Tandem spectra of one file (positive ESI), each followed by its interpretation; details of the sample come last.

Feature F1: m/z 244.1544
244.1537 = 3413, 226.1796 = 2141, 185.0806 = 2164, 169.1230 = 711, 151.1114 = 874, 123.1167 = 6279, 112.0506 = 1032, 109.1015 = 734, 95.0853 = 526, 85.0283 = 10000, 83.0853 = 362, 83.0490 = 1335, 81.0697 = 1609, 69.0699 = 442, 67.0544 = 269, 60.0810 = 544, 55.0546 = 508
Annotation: Level 3: CAR 5:1 | C12H21NO4 | [M+H]+. The chain is known only by its carbons and double bonds. Retention time: 208 s.
Annotated peaks: 244.1537 C12H22NO4+ (precursor) | 185.0806 C9H13O4+ (C3H9N lost) | 151.1114 C10H15O+ (C2H7NO3 lost) | 123.1167 C9H15+ | 109.1015 C8H13+ | 95.0853 C7H11+ | 85.0283 C4H5O2+ | 83.0490 C5H7O+ | 81.0697 C6H9+ | 69.0699 C5H9+ | 60.0810 C3H10N+ | 55.0546 C4H7+

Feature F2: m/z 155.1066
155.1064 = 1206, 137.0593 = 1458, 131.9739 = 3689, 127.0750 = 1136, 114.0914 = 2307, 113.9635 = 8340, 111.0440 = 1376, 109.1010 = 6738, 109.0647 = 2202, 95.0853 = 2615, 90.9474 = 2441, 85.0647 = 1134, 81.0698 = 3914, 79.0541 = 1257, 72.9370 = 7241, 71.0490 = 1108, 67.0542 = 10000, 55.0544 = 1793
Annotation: The ion is C9H15O2+. (p = 1.00). Retention time: 210 s.
Annotated peaks: 155.1064 C9H15O2+ (precursor) | 127.0750 C7H11O2+ (C2H4 lost) | 111.0440 C6H7O2+ (C3H8 lost) | 109.1010 C8H13+ (CH2O2 lost) | 109.0647 C7H9O+ (C2H6O lost) | 95.0853 C7H11+ (C2H4O2 lost) | 85.0647 C5H9O+ (C4H6O lost) | 81.0698 C6H9+ (C3H6O2 lost) | 79.0541 C6H7+ (C3H8O2 lost) | 71.0490 C4H7O+ (C5H8O lost) | 67.0542 C5H7+ (C4H8O2 lost) | 55.0544 C4H7+
Possible structures (probability): 5-pentyl-3H-furan-2-one, CCCCCC1=CCC(=O)O1 as [M+H]+ 0.09 | 4-oxononanoic acid, CCCCCC(=O)CCC(=O)O as [M+H-H2O]+ 0.06 | none of these 0.85

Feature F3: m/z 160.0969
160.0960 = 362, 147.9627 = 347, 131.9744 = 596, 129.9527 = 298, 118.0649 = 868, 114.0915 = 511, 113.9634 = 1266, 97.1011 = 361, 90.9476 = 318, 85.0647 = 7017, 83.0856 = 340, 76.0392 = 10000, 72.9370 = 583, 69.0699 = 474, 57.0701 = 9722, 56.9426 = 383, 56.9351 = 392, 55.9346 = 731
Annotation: C7H14NO3+; most likely C7H13NO3 as [M+H]+. No structure assigned. (p = 1.00). Retention time: 204 s.
Annotated peaks: 160.0960 C7H14NO3+ (precursor) | 114.0915 C6H12NO+ (CH2O2 lost) | 85.0647 C5H9O+ (C2H5NO2 lost) | 76.0392 C2H6NO2+ (C5H8O lost) | 69.0699 C5H9+ (C2H5NO3 lost) | 57.0701 C4H9+
Possible structures for C7H13NO3 [M+H]+ (probability): Gly-C5:0, CCCCC(=O)NCC(=O)O 0.31 | Isovalerylglycine, CC(C)CC(=O)NCC(=O)O 0.15 | 2-methylbutyrylglycine, CCC(C)C(=O)NCC(=O)O 0.05 | none of these 0.49

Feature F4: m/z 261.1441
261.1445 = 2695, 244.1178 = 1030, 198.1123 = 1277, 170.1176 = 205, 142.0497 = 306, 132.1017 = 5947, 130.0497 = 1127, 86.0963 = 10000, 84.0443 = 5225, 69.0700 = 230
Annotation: [M+H]+ of gamma-Glutamylleucine (C11H20N2O5); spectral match. OC(=O)C(N)CCC(=O)NC(CC(C)C)C(=O)O Stereochemistry is not determined. Retention time: 191 s.
Annotated peaks: 261.1445 C11H21N2O5+ (precursor) | 244.1178 C11H18NO5+ (NH3 lost) | 198.1123 C10H16NO3+ (CH5NO2 lost) | 170.1176 C9H16NO2+ (C2H5NO3 lost) | 142.0497 C6H8NO3+ | 132.1017 C6H14NO2+ | 130.0497 C5H8NO3+ | 86.0963 C5H12N+ | 84.0443 C4H6NO+

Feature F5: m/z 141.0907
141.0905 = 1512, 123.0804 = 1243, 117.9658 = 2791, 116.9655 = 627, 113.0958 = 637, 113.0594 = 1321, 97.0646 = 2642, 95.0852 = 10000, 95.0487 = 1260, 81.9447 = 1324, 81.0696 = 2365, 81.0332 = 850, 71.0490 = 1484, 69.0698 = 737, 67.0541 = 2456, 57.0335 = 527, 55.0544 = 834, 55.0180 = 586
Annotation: C8H13O2+; most likely C8H12O2 as [M+H]+. No structure assigned. (p = 0.75). Retention time: 190 s.
Annotated peaks: 141.0905 C8H13O2+ (precursor) | 123.0804 C8H11O+ (H2O lost) | 113.0958 C7H13O+ (CO lost) | 113.0594 C6H9O2+ (C2H4 lost) | 97.0646 C6H9O+ (C2H4O lost) | 95.0852 C7H11+ (CH2O2 lost) | 95.0487 C6H7O+ (C2H6O lost) | 81.0696 C6H9+ (C2H4O2 lost) | 81.0332 C5H5O+ (C3H8O lost) | 71.0490 C4H7O+ (C4H6O lost) | 69.0698 C5H9+ (C3H4O2 lost) | 67.0541 C5H7+ (C3H6O2 lost) | 57.0335 C3H5O+ (C5H8O lost) | 55.0544 C4H7+ (C4H6O2 lost) | 55.0180 C3H3O+ (C5H10O lost)
Possible structures for C8H14O3 [M+H-H2O]+ (probability): 2-Oxooctanoic acid, CCCCCCC(=O)C(=O)O 0.10 | 4-keto-n-caprylic acid, CCCCC(=O)CCC(=O)O 0.04 | none of these 0.86

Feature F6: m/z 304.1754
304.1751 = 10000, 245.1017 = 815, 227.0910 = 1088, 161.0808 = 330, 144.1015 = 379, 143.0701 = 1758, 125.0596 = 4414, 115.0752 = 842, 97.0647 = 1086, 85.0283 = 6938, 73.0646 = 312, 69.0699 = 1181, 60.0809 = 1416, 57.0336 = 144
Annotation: Fragments are those of a acylcarnitine. Mass fits CAR 7:1;O2, C14H25NO6, as [M+H]+. Only the carbons, unsaturation and extra oxygens of the chain are known. Retention time: 187 s.
Annotated peaks: 304.1751 C14H26NO6+ (precursor) | 245.1017 C11H17O6+ (C3H9N lost) | 227.0910 C11H15O5+ (C3H11NO lost) | 161.0808 C7H13O4+ | 144.1015 C7H14NO2+ | 143.0701 C7H11O3+ | 125.0596 C7H9O2+ | 115.0752 C6H11O2+ | 97.0647 C6H9O+ | 85.0283 C4H5O2+ | 73.0646 C4H9O+ | 69.0699 C5H9+ | 60.0809 C3H10N+

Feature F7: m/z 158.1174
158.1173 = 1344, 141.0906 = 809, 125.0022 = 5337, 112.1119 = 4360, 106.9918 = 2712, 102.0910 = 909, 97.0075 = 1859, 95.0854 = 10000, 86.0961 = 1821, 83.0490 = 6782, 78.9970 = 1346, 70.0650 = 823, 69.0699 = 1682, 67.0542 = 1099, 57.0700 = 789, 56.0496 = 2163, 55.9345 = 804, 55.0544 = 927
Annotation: The ion is C8H16NO2+. (p = 1.00). Retention time: 195 s.
Annotated peaks: 158.1173 C8H16NO2+ (precursor) | 141.0906 C8H13O2+ (NH3 lost) | 112.1119 C7H14N+ (CH2O2 lost) | 102.0910 C5H12NO+ (C3H4O lost) | 95.0854 C7H11+ (CH5NO2 lost) | 86.0961 C5H12N+ (C3H4O2 lost) | 83.0490 C5H7O+ (C3H9NO lost) | 70.0650 C4H8N+ (C4H8O2 lost) | 69.0699 C5H9+ (C3H7NO2 lost) | 67.0542 C5H7+ (C3H9NO2 lost) | 57.0700 C4H9+ | 56.0496 C3H6N+ | 55.0544 C4H7+
Possible structures for C8H15NO2 [M+H]+ (probability): 2-aminooct-4-enoic acid, CCCC=CCC(N)C(=O)O 0.12 | 2-amino-6-methylhept-5-enoic acid, CC(C)=CCCC(N)C(=O)O 0.03 | none of these 0.85

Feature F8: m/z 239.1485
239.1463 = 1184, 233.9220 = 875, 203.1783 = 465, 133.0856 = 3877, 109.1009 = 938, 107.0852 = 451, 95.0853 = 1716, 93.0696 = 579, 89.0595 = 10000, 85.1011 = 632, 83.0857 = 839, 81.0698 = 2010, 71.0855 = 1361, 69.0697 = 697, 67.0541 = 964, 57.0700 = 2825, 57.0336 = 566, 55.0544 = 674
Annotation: The ion is C10H23O6+. (p = 0.98). Retention time: 199 s.
Annotated peaks: 239.1463 C10H23O6+ (precursor) | 133.0856 C6H13O3+ | 109.1009 C8H13+ | 107.0852 C8H11+ | 95.0853 C7H11+ | 93.0696 C7H9+ | 89.0595 C4H9O2+ | 85.1011 C6H13+ | 83.0857 C6H11+ | 81.0698 C6H9+ | 71.0855 C5H11+ | 69.0697 C5H9+ | 67.0541 C5H7+ | 57.0700 C4H9+ | 57.0336 C3H5O+ | 55.0544 C4H7+
Possible structures for C10H22O6 [M+H]+ (probability): pentaethylene glycol, OCCOCCOCCOCCOCCO 0.30 | none of these 0.70

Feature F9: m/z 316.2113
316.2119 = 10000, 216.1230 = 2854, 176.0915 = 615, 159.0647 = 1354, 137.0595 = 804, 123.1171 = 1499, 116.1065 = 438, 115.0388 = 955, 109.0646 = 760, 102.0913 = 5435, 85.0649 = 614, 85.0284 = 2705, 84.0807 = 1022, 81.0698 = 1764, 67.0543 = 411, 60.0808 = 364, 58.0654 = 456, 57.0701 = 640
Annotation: acylcarnitine; CAR 9:1;O; C16H29NO5; [M+H]+. Retention time: 203 s.
Annotated peaks: 316.2119 C16H30NO5+ (precursor) | 216.1230 C10H18NO4+ | 176.0915 C7H14NO4+ | 159.0647 C7H11O4+ | 137.0595 C8H9O2+ | 123.1171 C9H15+ | 116.1065 C6H14NO+ | 115.0388 C5H7O3+ | 109.0646 C7H9O+ | 102.0913 C5H12NO+ | 85.0649 C5H9O+ | 85.0284 C4H5O2+ | 84.0807 C5H10N+ | 81.0698 C6H9+ | 67.0543 C5H7+ | 60.0808 C3H10N+ | 58.0654 C3H8N+ | 57.0701 C4H9+

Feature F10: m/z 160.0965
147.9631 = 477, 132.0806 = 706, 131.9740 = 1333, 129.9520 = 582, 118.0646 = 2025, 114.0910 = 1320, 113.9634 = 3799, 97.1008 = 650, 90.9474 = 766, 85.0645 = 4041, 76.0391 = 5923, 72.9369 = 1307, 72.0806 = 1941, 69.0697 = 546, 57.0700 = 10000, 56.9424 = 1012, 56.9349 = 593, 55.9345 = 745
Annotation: C7H14NO3+; most likely C7H13NO3 as [M+H]+. No structure assigned. (p = 1.00). Retention time: 190 s.
Annotated peaks: 114.0910 C6H12NO+ (CH2O2 lost) | 85.0645 C5H9O+ (C2H5NO2 lost) | 76.0391 C2H6NO2+ (C5H8O lost) | 72.0806 C4H10N+ (C3H4O3 lost) | 69.0697 C5H9+ (C2H5NO3 lost) | 57.0700 C4H9+
Possible structures for C7H13NO3 [M+H]+ (probability): Gly-C5:0, CCCCC(=O)NCC(=O)O 0.31 | Isovalerylglycine, CC(C)CC(=O)NCC(=O)O 0.15 | 2-methylbutyrylglycine, CCC(C)C(=O)NCC(=O)O 0.05 | none of these 0.49

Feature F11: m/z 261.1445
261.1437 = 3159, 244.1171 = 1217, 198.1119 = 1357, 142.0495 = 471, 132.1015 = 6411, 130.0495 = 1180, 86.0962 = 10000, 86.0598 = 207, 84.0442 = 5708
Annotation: Neutral formula C11H20N2O5 ([M+H]+); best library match gamma-Glutamylleucine, SMILES CC(C)CC(NC(=O)CCC(N)C(=O)O)C(=O)O. Isomers are not excluded. Retention time: 198 s.
Annotated peaks: 261.1437 C11H21N2O5+ (precursor) | 244.1171 C11H18NO5+ (NH3 lost) | 198.1119 C10H16NO3+ (CH5NO2 lost) | 142.0495 C6H8NO3+ | 132.1015 C6H14NO2+ | 130.0495 C5H8NO3+ | 86.0962 C5H12N+ | 86.0598 C4H8NO+ | 84.0442 C4H6NO+

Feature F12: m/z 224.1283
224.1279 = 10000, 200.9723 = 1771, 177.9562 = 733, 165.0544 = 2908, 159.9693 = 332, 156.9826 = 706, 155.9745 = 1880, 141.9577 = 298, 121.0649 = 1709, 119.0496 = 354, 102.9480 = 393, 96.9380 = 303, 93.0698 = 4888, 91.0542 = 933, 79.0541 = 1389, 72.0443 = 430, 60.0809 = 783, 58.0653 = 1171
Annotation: The ion is C12H18NO3+. (p = 1.00). Retention time: 204 s.
Annotated peaks: 224.1279 C12H18NO3+ (precursor) | 165.0544 C9H9O3+ (C3H9N lost) | 121.0649 C8H9O+ | 119.0496 C8H7O+ | 93.0698 C7H9+ | 91.0542 C7H7+ | 79.0541 C6H7+ | 72.0443 C3H6NO+ | 60.0809 C3H10N+ | 58.0653 C3H8N+

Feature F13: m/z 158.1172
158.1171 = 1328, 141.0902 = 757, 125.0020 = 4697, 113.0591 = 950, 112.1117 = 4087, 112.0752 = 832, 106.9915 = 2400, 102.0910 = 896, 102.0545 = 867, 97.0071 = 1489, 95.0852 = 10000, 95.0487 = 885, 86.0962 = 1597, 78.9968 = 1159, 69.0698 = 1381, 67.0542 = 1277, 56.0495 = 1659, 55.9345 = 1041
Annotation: The ion is C8H16NO2+. (p = 1.00). Retention time: 202 s.
Annotated peaks: 158.1171 C8H16NO2+ (precursor) | 141.0902 C8H13O2+ (NH3 lost) | 113.0591 C6H9O2+ (C2H7N lost) | 112.1117 C7H14N+ (CH2O2 lost) | 112.0752 C6H10NO+ (C2H6O lost) | 102.0910 C5H12NO+ (C3H4O lost) | 102.0545 C4H8NO2+ (C4H8 lost) | 95.0852 C7H11+ (CH5NO2 lost) | 95.0487 C6H7O+ (C2H9NO lost) | 86.0962 C5H12N+ (C3H4O2 lost) | 69.0698 C5H9+ (C3H7NO2 lost) | 67.0542 C5H7+ (C3H9NO2 lost) | 56.0495 C3H6N+
Possible structures for C8H15NO2 [M+H]+ (probability): 2-aminooct-4-enoic acid, CCCC=CCC(N)C(=O)O 0.13 | 2-amino-6-methylhept-5-enoic acid, CC(C)=CCCC(N)C(=O)O 0.03 | none of these 0.84

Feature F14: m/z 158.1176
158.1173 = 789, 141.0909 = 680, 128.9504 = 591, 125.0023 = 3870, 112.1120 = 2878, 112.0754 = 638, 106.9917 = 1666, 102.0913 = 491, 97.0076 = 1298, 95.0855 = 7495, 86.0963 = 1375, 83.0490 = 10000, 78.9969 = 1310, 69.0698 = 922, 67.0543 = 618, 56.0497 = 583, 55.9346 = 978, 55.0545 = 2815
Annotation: The ion is C8H16NO2+. (p = 1.00). Retention time: 188 s.
Annotated peaks: 158.1173 C8H16NO2+ (precursor) | 141.0909 C8H13O2+ (NH3 lost) | 112.1120 C7H14N+ (CH2O2 lost) | 112.0754 C6H10NO+ (C2H6O lost) | 102.0913 C5H12NO+ (C3H4O lost) | 95.0855 C7H11+ (CH5NO2 lost) | 86.0963 C5H12N+ (C3H4O2 lost) | 83.0490 C5H7O+ (C3H9NO lost) | 69.0698 C5H9+ (C3H7NO2 lost) | 67.0543 C5H7+ (C3H9NO2 lost) | 56.0497 C3H6N+ | 55.0545 C4H7+
Possible structures for C8H15NO2 [M+H]+ (probability): 2-aminooct-4-enoic acid, CCCC=CCC(N)C(=O)O 0.12 | 2-amino-6-methylhept-5-enoic acid, CC(C)=CCCC(N)C(=O)O 0.03 | none of these 0.85

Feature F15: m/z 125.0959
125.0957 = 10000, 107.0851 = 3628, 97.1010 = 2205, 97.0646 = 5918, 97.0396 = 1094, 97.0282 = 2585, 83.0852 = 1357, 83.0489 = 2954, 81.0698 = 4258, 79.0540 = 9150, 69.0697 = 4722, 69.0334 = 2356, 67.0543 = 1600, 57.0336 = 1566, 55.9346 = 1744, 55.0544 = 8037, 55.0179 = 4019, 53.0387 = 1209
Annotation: The ion is C8H13O+. (p = 1.00). Retention time: 191 s.
Annotated peaks: 125.0957 C8H13O+ (precursor) | 107.0851 C8H11+ (H2O lost) | 97.1010 C7H13+ (CO lost) | 97.0646 C6H9O+ (C2H4 lost) | 83.0852 C6H11+ (C2H2O lost) | 83.0489 C5H7O+ (C3H6 lost) | 81.0698 C6H9+ (C2H4O lost) | 79.0540 C6H7+ (C2H6O lost) | 69.0697 C5H9+ (C3H4O lost) | 69.0334 C4H5O+ (C4H8 lost) | 67.0543 C5H7+ (C3H6O lost) | 57.0336 C3H5O+ (C5H8 lost) | 55.0544 C4H7+ (C4H6O lost) | 55.0179 C3H3O+ (C5H10 lost) | 53.0387 C4H5+ (C4H8O lost)

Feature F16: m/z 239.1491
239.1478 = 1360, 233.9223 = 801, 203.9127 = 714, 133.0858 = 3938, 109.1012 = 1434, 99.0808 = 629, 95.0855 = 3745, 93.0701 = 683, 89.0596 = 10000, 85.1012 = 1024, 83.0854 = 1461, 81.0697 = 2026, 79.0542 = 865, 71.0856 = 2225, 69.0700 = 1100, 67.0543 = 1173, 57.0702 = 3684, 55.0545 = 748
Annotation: The ion is C10H23O6+. (p = 0.98). Retention time: 207 s.
Annotated peaks: 239.1478 C10H23O6+ (precursor) | 133.0858 C6H13O3+ | 109.1012 C8H13+ | 99.0808 C6H11O+ | 95.0855 C7H11+ | 93.0701 C7H9+ | 89.0596 C4H9O2+ | 85.1012 C6H13+ | 83.0854 C6H11+ | 81.0697 C6H9+ | 79.0542 C6H7+ | 71.0856 C5H11+ | 69.0700 C5H9+ | 67.0543 C5H7+ | 57.0702 C4H9+ | 55.0545 C4H7+
Possible structures for C10H22O6 [M+H]+ (probability): pentaethylene glycol, OCCOCCOCCOCCOCCO 0.30 | none of these 0.70

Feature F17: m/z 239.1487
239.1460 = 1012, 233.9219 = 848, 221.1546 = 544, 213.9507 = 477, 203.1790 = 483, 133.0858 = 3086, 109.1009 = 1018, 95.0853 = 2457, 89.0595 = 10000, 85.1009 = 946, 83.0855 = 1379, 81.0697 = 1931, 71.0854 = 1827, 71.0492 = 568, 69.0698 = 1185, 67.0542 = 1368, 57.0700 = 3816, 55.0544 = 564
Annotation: The ion is C10H23O6+. (p = 0.98). Retention time: 184 s.
Annotated peaks: 239.1460 C10H23O6+ (precursor) | 133.0858 C6H13O3+ | 109.1009 C8H13+ | 95.0853 C7H11+ | 89.0595 C4H9O2+ | 85.1009 C6H13+ | 83.0855 C6H11+ | 81.0697 C6H9+ | 71.0854 C5H11+ | 71.0492 C4H7O+ | 69.0698 C5H9+ | 67.0542 C5H7+ | 57.0700 C4H9+ | 55.0544 C4H7+
Possible structures for C10H22O6 [M+H]+ (probability): pentaethylene glycol, OCCOCCOCCOCCOCCO 0.30 | none of these 0.70

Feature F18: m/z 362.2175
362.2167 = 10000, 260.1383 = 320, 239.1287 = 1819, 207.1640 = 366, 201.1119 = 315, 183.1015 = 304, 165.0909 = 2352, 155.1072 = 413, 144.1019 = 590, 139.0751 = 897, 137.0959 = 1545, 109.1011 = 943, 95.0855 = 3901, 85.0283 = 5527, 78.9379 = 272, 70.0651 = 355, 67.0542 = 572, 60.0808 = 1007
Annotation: Lipid CAR 10:1;O3 (C17H31NO7, [M+H]+); chains and positions are not fixed. (p = 0.98). Retention time: 206 s.
Annotated peaks: 362.2167 C17H32NO7+ (precursor) | 201.1119 C10H17O4+ | 183.1015 C10H15O3+ | 165.0909 C10H13O2+ | 144.1019 C7H14NO2+ | 139.0751 C8H11O2+ | 137.0959 C9H13O+ | 109.1011 C8H13+ | 95.0855 C7H11+ | 85.0283 C4H5O2+ | 70.0651 C4H8N+ | 67.0542 C5H7+ | 60.0808 C3H10N+

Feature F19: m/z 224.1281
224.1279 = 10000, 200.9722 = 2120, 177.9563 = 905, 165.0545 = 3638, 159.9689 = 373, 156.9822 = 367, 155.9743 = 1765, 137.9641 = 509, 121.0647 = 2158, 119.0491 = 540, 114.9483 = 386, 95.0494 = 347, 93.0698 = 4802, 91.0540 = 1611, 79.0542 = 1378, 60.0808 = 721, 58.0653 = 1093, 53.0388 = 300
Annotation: The ion is C12H18NO3+. (p = 1.00). Retention time: 211 s.
Annotated peaks: 224.1279 C12H18NO3+ (precursor) | 165.0545 C9H9O3+ (C3H9N lost) | 121.0647 C8H9O+ | 119.0491 C8H7O+ | 95.0494 C6H7O+ | 93.0698 C7H9+ | 91.0540 C7H7+ | 79.0542 C6H7+ | 60.0808 C3H10N+ | 58.0653 C3H8N+ | 53.0388 C4H5+

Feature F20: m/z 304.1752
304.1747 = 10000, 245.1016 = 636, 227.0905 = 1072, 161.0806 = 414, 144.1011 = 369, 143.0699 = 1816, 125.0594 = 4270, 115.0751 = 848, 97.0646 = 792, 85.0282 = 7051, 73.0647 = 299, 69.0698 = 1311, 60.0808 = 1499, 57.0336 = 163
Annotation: Level 3: CAR 7:1;O2 | C14H25NO6 | [M+H]+. Only the carbons, unsaturation and extra oxygens of the chain are known. Retention time: 195 s.
Annotated peaks: 304.1747 C14H26NO6+ (precursor) | 245.1016 C11H17O6+ (C3H9N lost) | 227.0905 C11H15O5+ (C3H11NO lost) | 161.0806 C7H13O4+ | 144.1011 C7H14NO2+ | 143.0699 C7H11O3+ | 125.0594 C7H9O2+ | 115.0751 C6H11O2+ | 97.0646 C6H9O+ | 85.0282 C4H5O2+ | 73.0647 C4H9O+ | 69.0698 C5H9+ | 60.0808 C3H10N+

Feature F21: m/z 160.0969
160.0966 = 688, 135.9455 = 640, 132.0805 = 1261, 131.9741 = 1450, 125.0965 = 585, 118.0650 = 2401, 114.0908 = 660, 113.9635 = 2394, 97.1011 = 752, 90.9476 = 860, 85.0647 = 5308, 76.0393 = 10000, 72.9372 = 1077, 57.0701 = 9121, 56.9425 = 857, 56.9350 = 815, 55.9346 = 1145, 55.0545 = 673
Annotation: C7H14NO3+; most likely C7H13NO3 as [M+H]+. No structure assigned. (p = 1.00). Retention time: 212 s.
Annotated peaks: 160.0966 C7H14NO3+ (precursor) | 114.0908 C6H12NO+ (CH2O2 lost) | 85.0647 C5H9O+ (C2H5NO2 lost) | 76.0393 C2H6NO2+ (C5H8O lost) | 57.0701 C4H9+ | 55.0545 C4H7+
Possible structures for C7H13NO3 [M+H]+ (probability): Gly-C5:0, CCCCC(=O)NCC(=O)O 0.31 | Isovalerylglycine, CC(C)CC(=O)NCC(=O)O 0.15 | 2-methylbutyrylglycine, CCC(C)C(=O)NCC(=O)O 0.05 | none of these 0.49

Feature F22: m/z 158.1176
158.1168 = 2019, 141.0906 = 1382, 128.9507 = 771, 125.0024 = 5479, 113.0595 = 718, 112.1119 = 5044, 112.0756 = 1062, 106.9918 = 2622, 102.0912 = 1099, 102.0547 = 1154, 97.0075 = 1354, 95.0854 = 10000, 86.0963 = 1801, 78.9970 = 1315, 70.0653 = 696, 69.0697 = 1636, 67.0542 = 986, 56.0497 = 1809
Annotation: The ion is C8H16NO2+. (p = 1.00). Retention time: 209 s.
Annotated peaks: 158.1168 C8H16NO2+ (precursor) | 141.0906 C8H13O2+ (NH3 lost) | 113.0595 C6H9O2+ (C2H7N lost) | 112.1119 C7H14N+ (CH2O2 lost) | 112.0756 C6H10NO+ (C2H6O lost) | 102.0912 C5H12NO+ (C3H4O lost) | 102.0547 C4H8NO2+ (C4H8 lost) | 95.0854 C7H11+ (CH5NO2 lost) | 86.0963 C5H12N+ (C3H4O2 lost) | 70.0653 C4H8N+ (C4H8O2 lost) | 69.0697 C5H9+ (C3H7NO2 lost) | 67.0542 C5H7+ (C3H9NO2 lost) | 56.0497 C3H6N+
Possible structures for C8H15NO2 [M+H]+ (probability): 2-aminooct-4-enoic acid, CCCC=CCC(N)C(=O)O 0.13 | 2-amino-6-methylhept-5-enoic acid, CC(C)=CCCC(N)C(=O)O 0.03 | none of these 0.84

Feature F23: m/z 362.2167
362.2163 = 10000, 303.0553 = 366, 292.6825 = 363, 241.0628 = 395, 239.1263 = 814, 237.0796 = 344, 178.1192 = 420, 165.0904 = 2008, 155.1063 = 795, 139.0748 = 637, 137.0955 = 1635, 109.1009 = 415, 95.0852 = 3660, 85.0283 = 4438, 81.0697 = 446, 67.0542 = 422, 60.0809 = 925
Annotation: Lipid CAR 10:1;O3 (C17H31NO7, [M+H]+); chains and positions are not fixed. (p = 0.97). Retention time: 199 s.
Annotated peaks: 362.2163 C17H32NO7+ (precursor) | 165.0904 C10H13O2+ | 155.1063 C9H15O2+ | 139.0748 C8H11O2+ | 137.0955 C9H13O+ | 109.1009 C8H13+ | 95.0852 C7H11+ | 85.0283 C4H5O2+ | 81.0697 C6H9+ | 67.0542 C5H7+ | 60.0809 C3H10N+

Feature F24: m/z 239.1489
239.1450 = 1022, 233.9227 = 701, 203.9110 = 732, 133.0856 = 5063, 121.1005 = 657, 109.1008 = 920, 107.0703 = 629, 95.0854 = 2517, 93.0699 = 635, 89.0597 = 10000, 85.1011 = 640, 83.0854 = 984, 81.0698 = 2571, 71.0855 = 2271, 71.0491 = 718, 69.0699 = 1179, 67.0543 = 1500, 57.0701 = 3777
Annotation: The ion is C10H23O6+. (p = 0.98). Retention time: 191 s.
Annotated peaks: 133.0856 C6H13O3+ | 121.1005 C9H13+ | 109.1008 C8H13+ | 107.0703 C4H11O3+ | 95.0854 C7H11+ | 93.0699 C7H9+ | 89.0597 C4H9O2+ | 85.1011 C6H13+ | 83.0854 C6H11+ | 81.0698 C6H9+ | 71.0855 C5H11+ | 71.0491 C4H7O+ | 69.0699 C5H9+ | 67.0543 C5H7+ | 57.0701 C4H9+
Possible structures for C10H22O6 [M+H]+ (probability): pentaethylene glycol, OCCOCCOCCOCCOCCO 0.30 | none of these 0.70

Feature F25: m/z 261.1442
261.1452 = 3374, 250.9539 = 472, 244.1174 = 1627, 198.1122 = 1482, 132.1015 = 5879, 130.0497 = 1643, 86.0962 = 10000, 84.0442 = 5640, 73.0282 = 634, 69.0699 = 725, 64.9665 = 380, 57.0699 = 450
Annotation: Neutral formula C11H20N2O5 ([M+H]+); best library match gamma-Glutamylleucine, SMILES CC(C)CC(NC(=O)CCC(N)C(=O)O)C(=O)O. No standard was run, so an isomer is possible. Retention time: 184 s.
Annotated peaks: 261.1452 C11H21N2O5+ (precursor) | 244.1174 C11H18NO5+ (NH3 lost) | 198.1122 C10H16NO3+ (CH5NO2 lost) | 132.1015 C6H14NO2+ | 130.0497 C5H8NO3+ | 86.0962 C5H12N+ | 84.0442 C4H6NO+

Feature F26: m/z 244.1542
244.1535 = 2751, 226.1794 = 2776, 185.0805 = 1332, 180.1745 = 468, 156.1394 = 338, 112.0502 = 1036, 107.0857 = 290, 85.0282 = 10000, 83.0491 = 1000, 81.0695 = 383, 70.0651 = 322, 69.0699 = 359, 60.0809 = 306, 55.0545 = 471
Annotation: Fragments are those of a acylcarnitine. Mass fits CAR 5:1, C12H21NO4, as [M+H]+. Retention time: 193 s.
Annotated peaks: 244.1535 C12H22NO4+ (precursor) | 185.0805 C9H13O4+ (C3H9N lost) | 85.0282 C4H5O2+ | 83.0491 C5H7O+ | 55.0545 C4H7+

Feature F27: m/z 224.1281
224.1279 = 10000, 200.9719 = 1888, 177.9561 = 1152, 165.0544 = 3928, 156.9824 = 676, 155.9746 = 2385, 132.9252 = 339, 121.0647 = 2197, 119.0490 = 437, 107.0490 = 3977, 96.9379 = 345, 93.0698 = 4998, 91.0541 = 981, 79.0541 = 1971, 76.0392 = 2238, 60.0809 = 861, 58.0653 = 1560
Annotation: The ion is C12H18NO3+. (p = 1.00). Retention time: 197 s.
Annotated peaks: 224.1279 C12H18NO3+ (precursor) | 165.0544 C9H9O3+ (C3H9N lost) | 121.0647 C8H9O+ | 119.0490 C8H7O+ | 107.0490 C7H7O+ | 93.0698 C7H9+ | 91.0541 C7H7+ | 79.0541 C6H7+ | 76.0392 C2H6NO2+ | 60.0809 C3H10N+ | 58.0653 C3H8N+

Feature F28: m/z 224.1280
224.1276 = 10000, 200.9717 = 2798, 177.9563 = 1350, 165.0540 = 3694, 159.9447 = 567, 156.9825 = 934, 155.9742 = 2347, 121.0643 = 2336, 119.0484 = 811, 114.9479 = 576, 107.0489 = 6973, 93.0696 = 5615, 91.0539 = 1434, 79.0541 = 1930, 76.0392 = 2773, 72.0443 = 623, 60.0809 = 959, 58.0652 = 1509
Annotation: The ion is C12H18NO3+. (p = 0.92). Retention time: 190 s.
Annotated peaks: 224.1276 C12H18NO3+ (precursor) | 165.0540 C9H9O3+ (C3H9N lost) | 121.0643 C8H9O+ | 119.0484 C8H7O+ | 107.0489 C7H7O+ | 93.0696 C7H9+ | 91.0539 C7H7+ | 79.0541 C6H7+ | 76.0392 C2H6NO2+ | 72.0443 C3H6NO+ | 60.0809 C3H10N+ | 58.0652 C3H8N+

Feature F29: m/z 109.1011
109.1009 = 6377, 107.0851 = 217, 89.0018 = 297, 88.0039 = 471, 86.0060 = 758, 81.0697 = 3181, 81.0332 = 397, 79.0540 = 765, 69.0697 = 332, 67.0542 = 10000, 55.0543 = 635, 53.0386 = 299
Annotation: The ion is C8H13+. (p = 1.00). Retention time: 190 s.
Annotated peaks: 109.1009 C8H13+ (precursor) | 81.0697 C6H9+ (C2H4 lost) | 79.0540 C6H7+ (C2H6 lost) | 67.0542 C5H7+ (C3H6 lost) | 55.0543 C4H7+ (C4H6 lost)

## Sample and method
Organism: Mus musculus
Acquired on: Q Exactive
Dataset: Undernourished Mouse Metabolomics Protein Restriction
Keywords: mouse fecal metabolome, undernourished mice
